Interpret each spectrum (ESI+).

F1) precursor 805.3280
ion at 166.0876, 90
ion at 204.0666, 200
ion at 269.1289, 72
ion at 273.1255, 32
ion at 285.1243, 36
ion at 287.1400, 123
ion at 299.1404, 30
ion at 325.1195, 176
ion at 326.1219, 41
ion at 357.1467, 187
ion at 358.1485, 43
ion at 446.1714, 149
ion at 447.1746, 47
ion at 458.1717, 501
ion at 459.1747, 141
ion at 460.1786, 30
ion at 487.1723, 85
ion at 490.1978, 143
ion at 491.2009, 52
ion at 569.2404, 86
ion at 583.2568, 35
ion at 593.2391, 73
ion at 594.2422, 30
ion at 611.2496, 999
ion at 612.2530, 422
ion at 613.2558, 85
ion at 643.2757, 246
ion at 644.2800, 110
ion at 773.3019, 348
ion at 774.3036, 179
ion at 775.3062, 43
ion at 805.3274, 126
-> C41H48N4O13, [M+H]+: Ep-PxB-5 or an isomer (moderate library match). C=CC1=C(C)C(=Cc2[nH]c(C3c4[nH]c(Cc5[nH]c(C=O)c(C)c5CCOC5OC(CO)C(O)C(O)C5O)c(C)c4C(=O)C3C(=O)OC)c(CCC(=O)O)c2C)NC1=O. Retention 5.0 min.
Annotated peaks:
  166.0876 C9H12NO2+
  204.0666 C11H10NO3+
  269.1289 C16H17N2O2+
  273.1255 C15H17N2O3+
  287.1400 C16H19N2O3+
  299.1404 C17H19N2O3+
  325.1195 C18H17N2O4+
  357.1467 C19H21N2O5+
  446.1714 C19H28NO11+
  490.1978 C21H32NO12+
  805.3274 C41H49N4O13+ precursor

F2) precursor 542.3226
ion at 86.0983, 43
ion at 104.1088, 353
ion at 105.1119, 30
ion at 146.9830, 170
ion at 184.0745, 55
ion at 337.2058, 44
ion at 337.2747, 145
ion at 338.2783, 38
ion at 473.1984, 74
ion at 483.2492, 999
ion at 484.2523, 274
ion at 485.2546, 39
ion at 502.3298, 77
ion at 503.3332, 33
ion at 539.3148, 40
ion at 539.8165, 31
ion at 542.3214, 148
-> Likely formula C26H50NO7P ([M+Na]+, ion C26H50NNaO7P+). Retention 6.8 min.
Annotated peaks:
  104.1088 C5H14NO+
  146.9830 C2H5NaO4P+
  483.2492 C23H41NaO7P+ (C3H9N lost)

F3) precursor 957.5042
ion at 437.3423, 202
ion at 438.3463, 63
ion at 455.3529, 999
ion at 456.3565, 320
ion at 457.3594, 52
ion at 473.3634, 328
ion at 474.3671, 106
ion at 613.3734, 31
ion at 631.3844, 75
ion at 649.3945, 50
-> Likely formula C48H76O19 ([M+H]+, ion C48H77O19+). Retention 5.1 min.
Annotated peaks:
  437.3423 C30H45O2+
  455.3529 C30H47O3+
  473.3634 C30H49O4+

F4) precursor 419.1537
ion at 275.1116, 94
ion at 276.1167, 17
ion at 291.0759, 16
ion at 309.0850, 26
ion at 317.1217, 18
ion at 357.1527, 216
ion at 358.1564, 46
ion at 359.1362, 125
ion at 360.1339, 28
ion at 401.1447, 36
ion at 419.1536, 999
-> Likely formula C16H28O11 ([M+Na]+, ion C16H28NaO11+). Retention 2.0 min.
Ranked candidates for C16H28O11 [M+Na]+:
  CC(O)C(C)OC1OC(COC(=O)CC(C)(O)CC(=O)O)C(O)C(O)C1O (in silico) 0.10
  not listed 0.90
Annotated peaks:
  275.1116 C10H20NaO7+
  309.0850 C11H17O10+
  317.1217 C12H22NaO8+
  357.1527 C15H26NaO8+ (CH2O3 lost)
  401.1447 C16H26NaO10+ (H2O lost)
  419.1536 C16H28NaO11+ precursor

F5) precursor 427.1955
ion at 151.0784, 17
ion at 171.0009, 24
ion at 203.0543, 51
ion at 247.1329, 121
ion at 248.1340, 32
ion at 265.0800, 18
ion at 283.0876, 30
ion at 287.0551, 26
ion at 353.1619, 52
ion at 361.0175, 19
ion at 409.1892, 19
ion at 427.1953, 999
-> Likely formula C19H32O9 ([M+Na]+, ion C19H32NaO9+). Retention 2.9 min.
Annotated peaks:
  203.0543 C6H12NaO6+
  247.1329 C13H20NaO3+
  409.1892 C19H30NaO8+ (H2O lost)
  427.1953 C19H32NaO9+ precursor

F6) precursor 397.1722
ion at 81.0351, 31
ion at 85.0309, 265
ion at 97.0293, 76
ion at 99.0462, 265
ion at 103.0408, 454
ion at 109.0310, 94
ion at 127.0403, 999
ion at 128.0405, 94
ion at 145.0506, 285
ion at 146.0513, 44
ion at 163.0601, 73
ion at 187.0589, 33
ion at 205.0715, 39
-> Likely formula C16H28O11 ([M+H]+, ion C16H29O11+). Retention 2.0 min.
Annotated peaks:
  97.0293 C5H5O2+
  103.0408 C4H7O3+
  127.0403 C6H7O3+
  145.0506 C6H9O4+

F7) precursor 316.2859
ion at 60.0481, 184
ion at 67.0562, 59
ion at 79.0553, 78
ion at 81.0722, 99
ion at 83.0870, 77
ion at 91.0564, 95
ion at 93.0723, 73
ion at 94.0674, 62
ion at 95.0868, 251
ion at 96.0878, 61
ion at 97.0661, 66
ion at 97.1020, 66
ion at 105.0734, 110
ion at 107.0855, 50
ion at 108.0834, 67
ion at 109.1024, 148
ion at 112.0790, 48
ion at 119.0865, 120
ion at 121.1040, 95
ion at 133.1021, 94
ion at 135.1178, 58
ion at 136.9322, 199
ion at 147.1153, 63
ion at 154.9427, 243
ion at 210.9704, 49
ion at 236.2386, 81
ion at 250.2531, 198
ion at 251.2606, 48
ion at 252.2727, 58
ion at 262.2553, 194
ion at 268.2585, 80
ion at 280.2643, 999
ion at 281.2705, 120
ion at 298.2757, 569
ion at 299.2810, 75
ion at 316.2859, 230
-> Composition C18H38NO3+; not identified further. Retention 6.5 min.
Annotated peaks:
  79.0553 C6H7+
  83.0870 C6H11+
  95.0868 C7H11+
  97.0661 C6H9O+
  97.1020 C7H13+
  107.0855 C8H11+
  109.1024 C8H13+
  119.0865 C9H11+
  133.1021 C10H13+
  135.1178 C10H15+
  236.2386 C16H30N+ (C2H8O3 lost)
  262.2553 C18H32N+ (3 H2O lost)
  280.2643 C18H34NO+ (2 H2O lost)
  298.2757 C18H36NO2+ (H2O lost)
  316.2859 C18H38NO3+ precursor

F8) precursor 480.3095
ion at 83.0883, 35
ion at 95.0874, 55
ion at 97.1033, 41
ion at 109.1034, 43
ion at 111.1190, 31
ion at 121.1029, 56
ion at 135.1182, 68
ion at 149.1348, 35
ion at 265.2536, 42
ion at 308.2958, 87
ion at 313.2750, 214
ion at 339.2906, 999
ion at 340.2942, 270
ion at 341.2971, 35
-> lysophosphatidylethanolamine; LPE 18:1; C23H46NO7P; [M+H]+. Double-bond position and branching are not determined. Retention 7.1 min.
Annotated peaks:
  121.1029 C9H13+
  135.1182 C10H15+
  265.2536 C18H33O+
  308.2958 C20H38NO+
  313.2750 C19H37O3+
  339.2906 C21H39O3+

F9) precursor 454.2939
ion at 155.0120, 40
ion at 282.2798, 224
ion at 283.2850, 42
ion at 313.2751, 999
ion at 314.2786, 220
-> LPE 16:0, C21H44NO7P, [M+H]+; lysophosphatidylethanolamine by its class-specific fragments. Retention 7.0 min.
Annotated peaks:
  155.0120 C3H8O5P+
  282.2798 C18H36NO+
  313.2751 C19H37O3+

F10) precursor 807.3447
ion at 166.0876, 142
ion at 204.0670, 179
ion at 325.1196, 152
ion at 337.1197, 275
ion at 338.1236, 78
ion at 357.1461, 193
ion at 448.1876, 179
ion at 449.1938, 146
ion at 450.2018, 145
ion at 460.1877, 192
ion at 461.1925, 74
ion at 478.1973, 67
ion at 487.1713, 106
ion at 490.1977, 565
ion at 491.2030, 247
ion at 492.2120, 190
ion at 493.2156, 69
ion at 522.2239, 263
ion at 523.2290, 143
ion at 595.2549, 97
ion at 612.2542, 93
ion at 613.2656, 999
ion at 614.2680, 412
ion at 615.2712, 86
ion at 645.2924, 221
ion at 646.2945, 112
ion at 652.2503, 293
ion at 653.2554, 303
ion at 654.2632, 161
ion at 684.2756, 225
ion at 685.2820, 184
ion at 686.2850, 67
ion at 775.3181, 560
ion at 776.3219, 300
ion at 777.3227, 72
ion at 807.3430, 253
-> Likely formula C41H50N4O13 ([M+H]+, ion C41H51N4O13+). Likely class: Tetrapyrroles and derivatives. Retention 4.7 min.
Ranked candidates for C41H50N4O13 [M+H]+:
  C=CC1=C(C)C(Cc2[nH]c(C3c4[nH]c(Cc5[nH]c(C=O)c(C)c5CCOC5OC(CO)C(O)C(O)C5O)c(C)c4C(=O)C3C(=O)OC)c(CCC(=O)O)c2C)NC1=O 0.50
  not listed 0.50
Annotated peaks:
  166.0876 C9H12NO2+
  204.0670 C11H10NO3+
  325.1196 C18H17N2O4+
  337.1197 C19H17N2O4+
  357.1461 C19H21N2O5+
  450.2018 C19H32NO11+
  478.1973 C20H32NO12+
  487.1713 C19H27N4O11+
  490.1977 C21H32NO12+
  492.2120 C21H34NO12+
  522.2239 C22H36NO13+
  612.2542 C38H34N3O5+
  645.2924 C34H45O12+
  653.2554 C34H39NO12+•
  684.2756 C38H40N2O10+•
  685.2820 C38H41N2O10+
  807.3430 C41H51N4O13+ precursor

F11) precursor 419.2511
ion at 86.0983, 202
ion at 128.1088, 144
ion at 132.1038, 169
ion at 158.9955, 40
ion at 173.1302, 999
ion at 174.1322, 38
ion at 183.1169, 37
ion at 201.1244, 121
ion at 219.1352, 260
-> Likely formula C18H34N4O7 ([M+H]+, ion C18H35N4O7+). Retention 3.6 min.
Ranked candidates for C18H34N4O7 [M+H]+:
  CC(C)CC(NC(=O)C(CO)NC(=O)C(CC(C)C)NC(=O)C(N)CO)C(=O)O (in silico) 0.04
  CCC(C)C(NC(=O)C(N)CO)C(=O)NC(CO)C(=O)NC(CC(C)C)C(=O)O (in silico) 0.03
  CCC(C)C(NC(=O)C(CO)NC(=O)C(NC(=O)C(N)CO)C(C)CC)C(=O)O (in silico) 0.03
  not listed 0.90
Annotated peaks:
  128.1088 C7H14NO+
  132.1038 C6H14NO2+
  173.1302 C8H17N2O2+
  201.1244 C9H17N2O3+
  219.1352 C9H19N2O4+

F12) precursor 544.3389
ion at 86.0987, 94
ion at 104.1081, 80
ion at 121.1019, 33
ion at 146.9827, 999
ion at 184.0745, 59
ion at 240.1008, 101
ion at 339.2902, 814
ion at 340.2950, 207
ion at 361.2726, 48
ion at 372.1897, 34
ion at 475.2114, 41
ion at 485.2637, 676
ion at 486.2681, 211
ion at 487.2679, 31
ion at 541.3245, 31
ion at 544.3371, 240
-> Likely formula C26H52NO7P ([M+Na]+, ion C26H52NNaO7P+). Retention 7.1 min.
Annotated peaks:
  104.1081 C5H14NO+
  146.9827 C2H5NaO4P+
  361.2726 C21H38NaO3+
  544.3371 C26H52NNaO7P+ precursor

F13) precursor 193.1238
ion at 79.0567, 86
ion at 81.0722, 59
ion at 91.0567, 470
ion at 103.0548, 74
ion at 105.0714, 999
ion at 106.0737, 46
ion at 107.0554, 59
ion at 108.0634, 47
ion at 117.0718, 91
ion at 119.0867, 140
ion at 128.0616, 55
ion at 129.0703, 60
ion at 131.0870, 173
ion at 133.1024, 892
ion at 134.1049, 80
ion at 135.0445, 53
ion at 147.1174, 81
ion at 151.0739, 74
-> Composition C12H17O2+; not identified further. Retention 3.2 min.
Ranked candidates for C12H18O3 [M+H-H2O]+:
  Jasmonic acid, CCC=CCC1C(=O)CCC1CC(=O)O 0.11
  C=C1C2CCC(C=O)(C1(C)C)C2(O)OC 0.04
  not listed 0.85
Annotated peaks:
  103.0548 C8H7+ (C4H10O2 lost)
  105.0714 C8H9+ (C4H8O2 lost)
  117.0718 C9H9+ (C3H8O2 lost)
  119.0867 C9H11+ (C3H6O2 lost)
  129.0703 C10H9+ (C2H8O2 lost)
  131.0870 C10H11+ (C2H6O2 lost)
  133.1024 C10H13+ (C2H4O2 lost)
  135.0445 C8H7O2+ (C4H10 lost)
  147.1174 C11H15+ (CH2O2 lost)

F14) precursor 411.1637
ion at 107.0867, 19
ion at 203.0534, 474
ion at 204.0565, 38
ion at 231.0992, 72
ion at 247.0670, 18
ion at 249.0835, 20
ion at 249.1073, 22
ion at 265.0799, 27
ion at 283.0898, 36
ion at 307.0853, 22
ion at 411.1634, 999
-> Likely formula C18H28O9 ([M+Na]+, ion C18H28NaO9+). Retention 3.1 min.
Ranked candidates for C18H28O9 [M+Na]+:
  beta-Glucopyranosyl-11-hydroxyjasmonic acid, CC(C=CCC1C(=O)CCC1CC(=O)O)OC1OC(CO)C(O)C(O)C1O 0.10
  CC=CC(CC1C(=O)CCC1CC(=O)O)OC1OC(CO)C(O)C(O)C1O 0.08
  not listed 0.82
Annotated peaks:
  107.0867 C8H11+
  203.0534 C6H12NaO6+
  411.1634 C18H28NaO9+ precursor

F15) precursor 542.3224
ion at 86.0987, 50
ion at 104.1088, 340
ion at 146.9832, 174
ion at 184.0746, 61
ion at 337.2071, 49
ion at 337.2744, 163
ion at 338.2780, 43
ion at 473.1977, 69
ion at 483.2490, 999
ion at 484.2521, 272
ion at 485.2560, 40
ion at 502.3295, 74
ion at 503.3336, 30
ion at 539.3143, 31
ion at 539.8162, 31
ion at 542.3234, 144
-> Likely formula C26H50NO7P ([M+Na]+, ion C26H50NNaO7P+). Retention 6.8 min.
Annotated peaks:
  104.1088 C5H14NO+
  146.9832 C2H5NaO4P+
  483.2490 C23H41NaO7P+ (C3H9N lost)

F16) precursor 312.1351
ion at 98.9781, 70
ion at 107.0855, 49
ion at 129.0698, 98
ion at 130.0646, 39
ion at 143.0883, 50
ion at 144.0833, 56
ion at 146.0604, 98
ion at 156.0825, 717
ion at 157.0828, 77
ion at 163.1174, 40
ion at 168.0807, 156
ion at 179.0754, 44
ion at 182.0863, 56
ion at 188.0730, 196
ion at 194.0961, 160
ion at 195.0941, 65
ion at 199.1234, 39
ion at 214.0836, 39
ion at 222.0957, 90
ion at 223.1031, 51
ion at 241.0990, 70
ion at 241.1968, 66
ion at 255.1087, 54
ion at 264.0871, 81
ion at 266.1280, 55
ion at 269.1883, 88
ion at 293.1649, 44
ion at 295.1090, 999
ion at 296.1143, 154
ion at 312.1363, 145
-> Composition C17H18N3O3+; not identified further. Retention 4.6 min.
Annotated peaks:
  107.0855 C8H11+
  146.0604 C9H8NO+
  156.0825 C11H10N+
  188.0730 C11H10NO2+
  194.0961 C11H14O3+•
  195.0941 C13H11N2+
  241.0990 C14H13N2O2+ (C3H5NO lost)
  295.1090 C17H15N2O3+ (NH3 lost)
  312.1363 C17H18N3O3+ precursor

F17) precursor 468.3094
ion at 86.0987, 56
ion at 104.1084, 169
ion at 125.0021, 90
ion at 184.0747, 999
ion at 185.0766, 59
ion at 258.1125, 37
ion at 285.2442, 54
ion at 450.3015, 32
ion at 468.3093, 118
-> LPC 14:0, C22H46NO7P, [M+H]+; lysophosphatidylcholine by its class-specific fragments. The spectrum gives chain length, not branching or attachment site. Retention 6.4 min.
Annotated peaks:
  104.1084 C5H14NO+
  184.0747 C5H15NO4P+
  285.2442 C17H33O3+
  468.3093 C22H47NO7P+ precursor

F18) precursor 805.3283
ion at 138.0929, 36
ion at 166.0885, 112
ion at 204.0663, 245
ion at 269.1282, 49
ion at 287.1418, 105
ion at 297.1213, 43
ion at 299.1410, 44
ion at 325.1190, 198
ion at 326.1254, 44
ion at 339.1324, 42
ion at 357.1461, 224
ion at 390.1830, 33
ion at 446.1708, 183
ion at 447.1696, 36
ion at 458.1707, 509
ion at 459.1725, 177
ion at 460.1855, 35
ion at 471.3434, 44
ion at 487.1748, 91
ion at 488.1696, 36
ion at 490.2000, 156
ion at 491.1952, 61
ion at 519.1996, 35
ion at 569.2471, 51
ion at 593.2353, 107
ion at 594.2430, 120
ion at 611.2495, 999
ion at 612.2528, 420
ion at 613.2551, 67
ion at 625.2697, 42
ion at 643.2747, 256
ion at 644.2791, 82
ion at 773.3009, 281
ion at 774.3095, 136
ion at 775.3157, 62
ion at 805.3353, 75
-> Tentative: Ep-PxB-5 (C41H48N4O13, [M+H]+), C1(C(=O)OC)C(=O)c2c([nH]c(Cc3[nH]c(C=O)c(C)c3CCOC3OC(CO)C(O)C(O)C3O)c2C)C1c1[nH]c(C=C2NC(=O)C(C=C)=C2C)c(C)c1CCC(=O)O, or a close isomer. Retention 5.1 min.
Annotated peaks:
  138.0929 C8H12NO+
  166.0885 C9H12NO2+
  204.0663 C11H10NO3+
  287.1418 C16H19N2O3+
  299.1410 C17H19N2O3+
  357.1461 C19H21N2O5+
  390.1830 C23H24N3O3+
  446.1708 C19H28NO11+
  458.1707 C20H28NO11+
  487.1748 C24H27N2O9+
  490.2000 C27H28N3O6+
  805.3353 C41H49N4O13+ precursor

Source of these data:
Source given for the study: food metagenome
Instrument: maXis
Preparation in this study: Ethanol extraction of food and beverage samples; C18 reversed-phase UHPLC; Bruker maXis Impact Q-TOF; positive polarity LC-MS/MS with ramped collision energies.
This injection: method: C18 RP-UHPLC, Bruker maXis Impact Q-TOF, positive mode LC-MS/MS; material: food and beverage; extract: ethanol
Title: Global Foodomics dataset 3500
MassIVE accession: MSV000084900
